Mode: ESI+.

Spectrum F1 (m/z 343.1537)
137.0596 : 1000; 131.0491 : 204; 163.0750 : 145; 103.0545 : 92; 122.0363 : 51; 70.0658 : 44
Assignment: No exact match. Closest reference: Secoisolariciresinol, COc1cc(CC(CO)C(CO)Cc2ccc(O)c(OC)c2)ccc1O ([M+H-H2O]+ 345.1697), shifted by -2.0157 (-H2). That gives C20H23O5+. The link is tentative. Energy setting: 27.5.
Peak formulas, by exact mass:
- 163.0750: C10H11O2+ loss of C10H12O3
- 137.0596: C8H9O2+
- 131.0491: C9H7O+
- 103.0545: C8H7+

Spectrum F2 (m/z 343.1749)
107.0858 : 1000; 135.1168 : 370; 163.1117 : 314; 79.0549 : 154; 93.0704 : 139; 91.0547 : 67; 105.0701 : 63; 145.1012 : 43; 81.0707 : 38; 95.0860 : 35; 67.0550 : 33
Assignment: Composition C17H27O7+; not identified further. Energy setting: 27.5.
Peak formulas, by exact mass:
- 163.1117: C11H15O+ loss of C6H12O6
- 145.1012: C11H13+ loss of C6H14O7
- 135.1168: C10H15+
- 107.0858: C8H11+
- 105.0701: C8H9+
- 93.0704: C7H9+
- 91.0547: C7H7+
- 79.0549: C6H7+

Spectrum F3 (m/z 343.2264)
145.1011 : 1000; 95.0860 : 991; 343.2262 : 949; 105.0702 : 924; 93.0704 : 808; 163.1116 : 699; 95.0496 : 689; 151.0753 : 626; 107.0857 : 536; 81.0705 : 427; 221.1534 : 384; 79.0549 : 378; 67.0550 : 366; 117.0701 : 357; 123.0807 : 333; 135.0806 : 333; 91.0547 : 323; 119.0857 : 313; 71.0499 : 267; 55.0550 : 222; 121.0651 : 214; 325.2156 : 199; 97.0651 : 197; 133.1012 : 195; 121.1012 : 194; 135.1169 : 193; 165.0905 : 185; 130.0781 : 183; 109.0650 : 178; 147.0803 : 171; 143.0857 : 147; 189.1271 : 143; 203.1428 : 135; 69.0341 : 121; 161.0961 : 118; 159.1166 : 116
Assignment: Composition C22H31O3+; not identified further. Energy setting: 27.5.
Peak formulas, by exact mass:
- 343.2262: C22H31O3+ precursor
- 221.1534: C14H21O2+ loss of C8H10O
- 203.1428: C14H19O+ loss of C8H12O2
- 189.1271: C13H17O+ loss of C9H14O2
- 165.0905: C10H13O2+ loss of C12H18O
- 163.1116: C11H15O+ loss of C11H16O2
- 161.0961: C11H13O+ loss of C11H18O2
- 159.1166: C12H15+ loss of C10H16O3
- 151.0753: C9H11O2+ loss of C13H20O
- 147.0803: C10H11O+ loss of C12H20O2
- 145.1011: C11H13+ loss of C11H18O3
- 143.0857: C11H11+
- 135.1169: C10H15+
- 135.0806: C9H11O+
- 133.1012: C10H13+
- 130.0781: C10H10+•
- 123.0807: C8H11O+
- 121.1012: C9H13+
- 121.0651: C8H9O+
- 119.0857: C9H11+
- 117.0701: C9H9+
- 109.0650: C7H9O+
- 107.0857: C8H11+
- 105.0702: C8H9+
- 97.0651: C6H9O+
- 95.0860: C7H11+
- 95.0496: C6H7O+
- 93.0704: C7H9+
- 91.0547: C7H7+
- 81.0705: C6H9+
- 79.0549: C6H7+
- 71.0499: C4H7O+
- 69.0341: C4H5O+
- 67.0550: C5H7+
- 55.0550: C4H7+

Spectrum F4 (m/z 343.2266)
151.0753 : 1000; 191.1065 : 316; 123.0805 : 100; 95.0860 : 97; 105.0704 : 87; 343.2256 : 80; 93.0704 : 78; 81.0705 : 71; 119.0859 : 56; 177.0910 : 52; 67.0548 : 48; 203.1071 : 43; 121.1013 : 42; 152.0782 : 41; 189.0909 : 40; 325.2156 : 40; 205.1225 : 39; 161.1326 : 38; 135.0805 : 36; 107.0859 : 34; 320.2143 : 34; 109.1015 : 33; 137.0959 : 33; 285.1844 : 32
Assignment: Composition C22H31O3+; not identified further. Energy setting: 27.5.
Peak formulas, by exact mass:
- 343.2256: C22H31O3+ precursor
- 203.1071: C13H15O2+ loss of C9H16O
- 191.1065: C12H15O2+ loss of C10H16O
- 189.0909: C12H13O2+ loss of C10H18O
- 177.0910: C11H13O2+ loss of C11H18O
- 151.0753: C9H11O2+ loss of C13H20O
- 123.0805: C8H11O+
- 121.1013: C9H13+
- 119.0859: C9H11+
- 105.0704: C8H9+
- 95.0860: C7H11+
- 93.0704: C7H9+
- 81.0705: C6H9+
- 67.0548: C5H7+

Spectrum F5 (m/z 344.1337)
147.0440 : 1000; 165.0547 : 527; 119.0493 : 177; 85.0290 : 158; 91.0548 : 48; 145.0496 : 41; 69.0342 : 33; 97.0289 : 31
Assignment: C15H22NO8+; most likely C15H18O8 as [M+NH4]+. No structure assigned. Energy setting: 27.5.
Peak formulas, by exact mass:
- 165.0547: C9H9O3+ loss of C6H13NO5
- 147.0440: C9H7O2+ loss of C6H15NO6
- 145.0496: C6H9O4+ loss of C9H13NO4
- 119.0493: C8H7O+
- 91.0548: C7H7+
- 85.0290: C4H5O2+
Candidates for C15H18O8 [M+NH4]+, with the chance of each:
- O=C(O)C=Cc1ccc(OC2OC(CO)C(O)C(O)C2O)cc1, p=0.30
- Coumaroyl Hexoside, O=C(C=Cc1ccc(O)cc1)OC1OC(CO)C(O)C(O)C1O, p=0.08
- O=C(O)C=Cc1ccccc1OC1OC(CO)C(O)C(O)C1O, p=0.05
- none of these, p=0.57

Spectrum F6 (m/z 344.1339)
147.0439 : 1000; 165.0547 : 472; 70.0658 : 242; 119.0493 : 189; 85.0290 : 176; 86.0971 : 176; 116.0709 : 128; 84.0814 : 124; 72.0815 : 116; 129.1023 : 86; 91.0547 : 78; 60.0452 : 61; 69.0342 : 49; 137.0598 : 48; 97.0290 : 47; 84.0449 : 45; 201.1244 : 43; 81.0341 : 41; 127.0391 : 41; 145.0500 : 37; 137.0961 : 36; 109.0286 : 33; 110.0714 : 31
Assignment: Composition C15H22NO8+; not identified further. Energy setting: 27.5.
Peak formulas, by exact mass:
- 165.0547: C9H9O3+ loss of C6H13NO5
- 147.0439: C9H7O2+ loss of C6H15NO6
- 137.0598: C8H9O2+
- 127.0391: C6H7O3+
- 119.0493: C8H7O+
- 97.0290: C5H5O2+
- 91.0547: C7H7+
- 85.0290: C4H5O2+
- 81.0341: C5H5O+
- 69.0342: C4H5O+

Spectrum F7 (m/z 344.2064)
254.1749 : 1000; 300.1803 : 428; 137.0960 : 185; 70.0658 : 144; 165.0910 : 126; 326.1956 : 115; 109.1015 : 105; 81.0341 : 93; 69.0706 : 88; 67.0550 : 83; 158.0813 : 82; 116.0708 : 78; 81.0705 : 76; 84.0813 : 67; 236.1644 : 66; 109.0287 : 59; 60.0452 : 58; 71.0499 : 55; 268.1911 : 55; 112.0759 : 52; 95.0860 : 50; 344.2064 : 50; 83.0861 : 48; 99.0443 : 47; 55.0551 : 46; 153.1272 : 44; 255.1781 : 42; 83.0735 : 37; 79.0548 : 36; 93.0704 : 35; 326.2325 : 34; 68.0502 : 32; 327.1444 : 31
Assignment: Composition C17H30NO6+; not identified further. Energy setting: 27.5.
Peak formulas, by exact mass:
- 344.2064: C17H30NO6+ precursor
- 300.1803: C15H26NO5+ loss of C2H4O
- 268.1911: C15H26NO3+ loss of C2H4O3
- 254.1749: C14H24NO3+ loss of C3H6O3
- 236.1644: C14H22NO2+ loss of C3H8O4
- 165.0910: C10H13O2+ loss of C7H17NO4
- 158.0813: C7H12NO3+ loss of C10H18O3
- 153.1272: C10H17O+ loss of C7H13NO5
- 137.0960: C9H13O+
- 116.0708: C5H10NO2+
- 112.0759: C6H10NO+
- 109.1015: C8H13+
- 109.0287: C6H5O2+
- 99.0443: C5H7O2+
- 95.0860: C7H11+
- 84.0813: C5H10N+
- 83.0861: C6H11+
- 81.0705: C6H9+
- 81.0341: C5H5O+
- 71.0499: C4H7O+
- 70.0658: C4H8N+
- 69.0706: C5H9+
- 67.0550: C5H7+
- 60.0452: C2H6NO+
- 55.0551: C4H7+

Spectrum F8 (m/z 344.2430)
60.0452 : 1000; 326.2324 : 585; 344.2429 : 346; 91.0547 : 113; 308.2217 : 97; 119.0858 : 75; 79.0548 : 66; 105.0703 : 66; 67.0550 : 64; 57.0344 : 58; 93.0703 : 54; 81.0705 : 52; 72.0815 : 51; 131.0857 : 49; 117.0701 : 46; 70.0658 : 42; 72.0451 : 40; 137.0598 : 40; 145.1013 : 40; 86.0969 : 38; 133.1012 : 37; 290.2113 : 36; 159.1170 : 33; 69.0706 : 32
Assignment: C18H34NO5+; most likely C18H33NO5 as [M+H]+. No structure assigned. Energy setting: 27.5.
Peak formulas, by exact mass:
- 344.2429: C18H34NO5+ precursor
- 326.2324: C18H32NO4+ loss of H2O
- 308.2217: C18H30NO3+ loss of 2 H2O
- 145.1013: C11H13+ loss of C7H21NO5
- 137.0598: C8H9O2+
- 131.0857: C10H11+
- 119.0858: C9H11+
- 117.0701: C9H9+
- 105.0703: C8H9+
- 93.0703: C7H9+
- 91.0547: C7H7+
- 81.0705: C6H9+
- 79.0548: C6H7+
- 72.0815: C4H10N+
- 72.0451: C3H6NO+
- 70.0658: C4H8N+
- 67.0550: C5H7+
- 60.0452: C2H6NO+
- 57.0344: C3H5O+
Candidates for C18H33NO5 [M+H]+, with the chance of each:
- O=C(CCCCO)CCCCC=CCCC1NC(CO)C(O)C1O, p=0.11
- none of these, p=0.89

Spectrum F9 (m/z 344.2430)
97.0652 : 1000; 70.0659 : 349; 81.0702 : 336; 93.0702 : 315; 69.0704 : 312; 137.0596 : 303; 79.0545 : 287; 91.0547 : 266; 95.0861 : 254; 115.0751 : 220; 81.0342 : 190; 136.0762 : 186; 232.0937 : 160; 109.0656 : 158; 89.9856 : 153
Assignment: Composition C18H34NO5+; not identified further. Energy setting: 27.5.
Peak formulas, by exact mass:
- 137.0596: C8H9O2+
- 136.0762: C8H10NO+
- 115.0751: C6H11O2+
- 109.0656: C7H9O+
- 97.0652: C6H9O+
- 95.0861: C7H11+
- 93.0702: C7H9+
- 91.0547: C7H7+
- 81.0702: C6H9+
- 81.0342: C5H5O+
- 79.0545: C6H7+
- 70.0659: C4H8N+
- 69.0704: C5H9+

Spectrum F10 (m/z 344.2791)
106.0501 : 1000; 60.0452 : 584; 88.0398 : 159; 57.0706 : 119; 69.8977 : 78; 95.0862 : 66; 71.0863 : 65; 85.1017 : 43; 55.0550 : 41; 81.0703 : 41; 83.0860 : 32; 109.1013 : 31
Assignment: Ser-C16:0, C19H37NO4, [M+H]+, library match (level 2). SMILES CCCCCCCCCCCCCCCC(=O)NC(CO)C(=O)O The spectrum does not place double bonds or branches. Energy setting: 27.5.
Peak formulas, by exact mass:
- 109.1013: C8H13+
- 106.0501: C3H8NO3+
- 95.0862: C7H11+
- 88.0398: C3H6NO2+
- 85.1017: C6H13+
- 83.0860: C6H11+
- 81.0703: C6H9+
- 71.0863: C5H11+
- 60.0452: C2H6NO+
- 57.0706: C4H9+
- 55.0550: C4H7+

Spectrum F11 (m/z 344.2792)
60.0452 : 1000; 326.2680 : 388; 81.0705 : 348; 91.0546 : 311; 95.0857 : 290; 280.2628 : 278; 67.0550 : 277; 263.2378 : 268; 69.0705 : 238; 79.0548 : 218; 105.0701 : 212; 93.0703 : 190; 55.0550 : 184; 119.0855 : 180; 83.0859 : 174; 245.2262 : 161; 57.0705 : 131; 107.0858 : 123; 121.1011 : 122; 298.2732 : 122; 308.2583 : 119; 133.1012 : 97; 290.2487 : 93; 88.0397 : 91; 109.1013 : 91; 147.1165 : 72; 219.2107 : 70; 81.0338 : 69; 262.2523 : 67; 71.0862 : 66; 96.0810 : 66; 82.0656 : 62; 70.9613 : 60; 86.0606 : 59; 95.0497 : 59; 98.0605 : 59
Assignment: Composition C19H38NO4+; not identified further. Energy setting: 27.5.
Peak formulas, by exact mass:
- 308.2583: C19H34NO2+ loss of 2 H2O
- 290.2487: C19H32NO+ loss of 3 H2O
- 263.2378: C18H31O+ loss of CH7NO3
- 245.2262: C18H29+ loss of CH9NO4
- 219.2107: C16H27+ loss of C3H11NO4
- 147.1165: C11H15+ loss of C8H23NO4
- 133.1012: C10H13+
- 121.1011: C9H13+
- 119.0855: C9H11+
- 109.1013: C8H13+
- 107.0858: C8H11+
- 105.0701: C8H9+
- 98.0605: C5H8NO+
- 96.0810: C6H10N+
- 95.0857: C7H11+
- 95.0497: C6H7O+
- 93.0703: C7H9+
- 91.0546: C7H7+
- 88.0397: C3H6NO2+
- 86.0606: C4H8NO+
- 83.0859: C6H11+
- 82.0656: C5H8N+
- 81.0705: C6H9+
- 81.0338: C5H5O+
- 79.0548: C6H7+
- 71.0862: C5H11+
- 69.0705: C5H9+
- 67.0550: C5H7+
- 60.0452: C2H6NO+
- 57.0705: C4H9+
- 55.0550: C4H7+

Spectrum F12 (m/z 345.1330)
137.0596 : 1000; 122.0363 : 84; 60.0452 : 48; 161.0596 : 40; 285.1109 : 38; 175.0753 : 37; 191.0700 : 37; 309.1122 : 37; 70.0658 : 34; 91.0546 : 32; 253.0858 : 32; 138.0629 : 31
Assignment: C19H21O6+; most likely C19H20O6 as [M+H]+. No structure assigned. Energy setting: 27.5.
Peak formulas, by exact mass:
- 161.0596: C10H9O2+ loss of C9H12O4
- 137.0596: C8H9O2+

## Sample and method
Study organism: Passiflora edulis
Mass spectrometer: Q Exactive
Dataset: Reference metabolome of Passiflora edulis, several tissues, redundant spectra removed
